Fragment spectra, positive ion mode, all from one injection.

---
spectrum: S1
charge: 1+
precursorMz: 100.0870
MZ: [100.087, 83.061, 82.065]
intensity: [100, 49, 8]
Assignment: C4H10N3+; most likely C4H9N3 as [M+H]+. No structure assigned. Confidence 0.92. RT = 20 s.
Peak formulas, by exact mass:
83.061 C4H7N2+ (NH3 lost)
100.087 C4H10N3+ (precursor)

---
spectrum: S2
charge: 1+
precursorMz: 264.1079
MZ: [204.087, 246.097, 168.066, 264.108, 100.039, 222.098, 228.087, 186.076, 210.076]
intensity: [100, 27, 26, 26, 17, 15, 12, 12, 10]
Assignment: Composition C10H18NO7+; not identified further. Confidence 0.98. RT = 22 s.
Peak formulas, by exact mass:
100.039 C4H6NO2+ (C6H12O5 lost)
168.066 C8H10NO3+ (C2H8O4 lost)
186.076 C8H12NO4+ (C2H6O3 lost)
204.087 C8H14NO5+ (C2H4O2 lost)
210.076 C10H12NO4+ (3 H2O lost)
222.098 C8H16NO6+ (C2H2O lost)
228.087 C10H14NO5+ (2 H2O lost)
246.097 C10H16NO6+ (H2O lost)
264.108 C10H18NO7+ (precursor)

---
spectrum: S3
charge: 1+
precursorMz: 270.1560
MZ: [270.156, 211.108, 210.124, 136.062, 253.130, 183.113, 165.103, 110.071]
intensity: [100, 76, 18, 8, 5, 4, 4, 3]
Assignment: C11H20N5O3+; most likely C11H19N5O3 as [M+H]+. No structure assigned. Class: Carboxylic acids and derivatives. Confidence 0.97. RT = 23 s.
Peak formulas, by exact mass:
110.071 C5H8N3+ (C6H12N2O3 lost)
136.062 C5H6N5+ (C6H14O3 lost)
165.103 C9H13N2O+ (C2H7N3O2 lost)
183.113 C9H15N2O2+ (C2H5N3O lost)
210.124 C10H16N3O2+ (CH4N2O lost)
211.108 C10H15N2O3+ (CH5N3 lost)
253.130 C11H17N4O3+ (NH3 lost)
270.156 C11H20N5O3+ (precursor)

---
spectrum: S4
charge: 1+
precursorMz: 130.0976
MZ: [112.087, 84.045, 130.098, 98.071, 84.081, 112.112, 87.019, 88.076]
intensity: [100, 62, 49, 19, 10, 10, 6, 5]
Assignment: Composition C5H12N3O+; not identified further. Confidence 1.00. RT = 23 s.
Possible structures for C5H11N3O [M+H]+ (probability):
6% 2-hydroxypyrrolidine-1-carboximidamide, N=C(N)N1CCCC1O
5% 4-guanidinobutanal, N=C(N)NCCCC=O
89% none of these
Peak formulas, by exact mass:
84.045 C4H6NO+ (CH6N2 lost)
88.076 C4H10NO+ (CH2N2 lost)
98.071 C4H8N3+ (CH4O lost)
112.087 C5H10N3+ (H2O lost)
130.098 C5H12N3O+ (precursor)

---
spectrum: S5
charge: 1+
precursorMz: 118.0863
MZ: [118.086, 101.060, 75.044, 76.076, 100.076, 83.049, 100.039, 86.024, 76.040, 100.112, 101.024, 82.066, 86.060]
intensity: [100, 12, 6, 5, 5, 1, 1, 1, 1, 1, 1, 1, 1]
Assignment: Composition C5H12NO2+; not identified further. Confidence 1.00. RT = 24 s.
Peak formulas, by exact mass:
75.044 C3H7O2+ (C2H5N lost)
76.040 C2H6NO2+ (C3H6 lost)
76.076 C3H10NO+ (C2H2O lost)
82.066 C5H8N+ (2 H2O lost)
83.049 C5H7O+ (H2O + NH3 lost)
86.060 C4H8NO+ (CH4O lost)
100.076 C5H10NO+ (H2O lost)
101.060 C5H9O2+ (NH3 lost)
118.086 C5H12NO2+ (precursor)

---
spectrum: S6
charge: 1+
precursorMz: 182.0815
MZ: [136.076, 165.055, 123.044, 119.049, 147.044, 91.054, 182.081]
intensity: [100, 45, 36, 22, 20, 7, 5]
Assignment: Putatively Tyrosine (C9H11NO3, [M+H]+): c1cc(O)ccc1CC(N)C(=O)O Isomers are not excluded. (Organic acids and derivatives > Carboxylic acids and derivatives). RT = 25 s.
Peak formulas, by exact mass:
91.054 C7H7+ (C2H5NO3 lost)
119.049 C8H7O+ (CH5NO2 lost)
123.044 C7H7O2+ (C2H5NO lost)
136.076 C8H10NO+ (CH2O2 lost)
147.044 C9H7O2+ (H2O + NH3 lost)
165.055 C9H9O3+ (NH3 lost)
182.081 C9H12NO3+ (precursor)

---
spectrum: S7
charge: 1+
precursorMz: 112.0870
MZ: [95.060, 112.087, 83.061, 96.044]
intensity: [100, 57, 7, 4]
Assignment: Composition C5H10N3+; not identified further. Confidence 1.00. RT = 26 s.
Peak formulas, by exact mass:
83.061 C4H7N2+ (CH3N lost)
95.060 C5H7N2+ (NH3 lost)
112.087 C5H10N3+ (precursor)

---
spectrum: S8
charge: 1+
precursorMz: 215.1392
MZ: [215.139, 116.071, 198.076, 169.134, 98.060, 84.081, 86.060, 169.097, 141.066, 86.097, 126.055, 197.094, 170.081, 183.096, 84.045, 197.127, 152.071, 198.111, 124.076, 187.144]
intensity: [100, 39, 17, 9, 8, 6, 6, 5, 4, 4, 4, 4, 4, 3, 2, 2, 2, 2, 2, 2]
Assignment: C10H19N2O3+; most likely C10H18N2O3 as [M+H]+. No structure assigned. Class: Carboxylic acids and derivatives. Confidence 0.97. RT = 26 s.
Peak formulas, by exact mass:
84.045 C4H6NO+ (C6H13NO2 lost)
84.081 C5H10N+ (C5H9NO3 lost)
86.060 C4H8NO+ (C6H11NO2 lost)
86.097 C5H12N+ (C5H7NO3 lost)
98.060 C5H8NO+ (C5H11NO2 lost)
116.071 C5H10NO2+ (C5H9NO lost)
124.076 C7H10NO+ (C3H9NO2 lost)
126.055 C6H8NO2+ (C4H11NO lost)
141.066 C6H9N2O2+ (C4H10O lost)
152.071 C8H10NO2+ (C2H9NO lost)
169.097 C8H13N2O2+ (C2H6O lost)
169.134 C9H17N2O+ (CH2O2 lost)
170.081 C8H12NO3+ (C2H7N lost)
187.144 C9H19N2O2+ (CO lost)
215.139 C10H19N2O3+ (precursor)

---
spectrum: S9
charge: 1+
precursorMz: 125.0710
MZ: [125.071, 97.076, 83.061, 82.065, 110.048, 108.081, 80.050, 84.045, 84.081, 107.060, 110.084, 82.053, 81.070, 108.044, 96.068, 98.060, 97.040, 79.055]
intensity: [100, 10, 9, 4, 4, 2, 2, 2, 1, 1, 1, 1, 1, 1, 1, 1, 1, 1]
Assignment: Composition C6H9N2O+; not identified further. Confidence 1.00. RT = 27 s.
Peak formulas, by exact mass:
80.050 C5H6N+ (CH3NO lost)
82.065 C5H8N+ (HNCO lost)
83.061 C4H7N2+ (C2H2O lost)
84.045 C4H6NO+ (C2H3N lost)
97.040 C4H5N2O+ (C2H4 lost)
97.076 C5H9N2+ (CO lost)
98.060 C5H8NO+ (HCN lost)
107.060 C6H7N2+ (H2O lost)
108.044 C6H6NO+ (NH3 lost)
110.048 C5H6N2O+•
125.071 C6H9N2O+ (precursor)

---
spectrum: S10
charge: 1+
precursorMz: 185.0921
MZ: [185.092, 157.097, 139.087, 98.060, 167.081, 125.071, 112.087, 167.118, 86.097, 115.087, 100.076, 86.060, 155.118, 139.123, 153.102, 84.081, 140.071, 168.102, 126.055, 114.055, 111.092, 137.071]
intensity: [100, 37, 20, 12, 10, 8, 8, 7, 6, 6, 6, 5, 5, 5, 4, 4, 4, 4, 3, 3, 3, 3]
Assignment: Composition C8H13N2O3+; not identified further. Confidence 0.99. RT = 27 s.
Peak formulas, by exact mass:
84.081 C5H10N+ (C3H3NO3 lost)
86.060 C4H8NO+ (C4H5NO2 lost)
86.097 C5H12N+ (C3HNO3 lost)
98.060 C5H8NO+ (C3H5NO2 lost)
100.076 C5H10NO+ (C3H3NO2 lost)
111.092 C6H11N2+ (C2H2O3 lost)
114.055 C5H8NO2+ (C3H5NO lost)
115.087 C5H11N2O+ (C3H2O2 lost)
125.071 C6H9N2O+ (C2H4O2 lost)
126.055 C6H8NO2+ (C2H5NO lost)
137.071 C7H9N2O+ (CH4O2 lost)
139.087 C7H11N2O+ (CH2O2 lost)
140.071 C7H10NO2+ (CH3NO lost)
157.097 C7H13N2O2+ (CO lost)
167.081 C8H11N2O2+ (H2O lost)
185.092 C8H13N2O3+ (precursor)

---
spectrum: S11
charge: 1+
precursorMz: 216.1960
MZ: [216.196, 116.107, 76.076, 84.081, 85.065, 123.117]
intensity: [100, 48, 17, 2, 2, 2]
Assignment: Composition C12H26NO2+; not identified further. Confidence 1.00. RT = 30 s.
Peak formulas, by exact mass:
76.076 C3H10NO+ (C9H16O lost)
84.081 C5H10N+ (C7H16O2 lost)
85.065 C5H9O+ (C7H17NO lost)
116.107 C6H14NO+ (C6H12O lost)
123.117 C9H15+ (C3H11NO2 lost)
216.196 C12H26NO2+ (precursor)

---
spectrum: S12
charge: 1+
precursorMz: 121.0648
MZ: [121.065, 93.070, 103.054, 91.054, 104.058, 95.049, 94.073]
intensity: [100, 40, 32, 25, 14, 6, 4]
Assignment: Composition C8H9O+; not identified further. Confidence 1.00. RT = 30 s.
Peak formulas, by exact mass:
91.054 C7H7+ (CH2O lost)
93.070 C7H9+ (CO lost)
95.049 C6H7O+ (C2H2 lost)
103.054 C8H7+ (H2O lost)
121.065 C8H9O+ (precursor)

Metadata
Organism: Homo sapiens
MS platform: Q Exactive
Sample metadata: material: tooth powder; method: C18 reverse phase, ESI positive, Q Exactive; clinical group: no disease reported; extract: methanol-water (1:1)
Study: phase2 1000 teeth
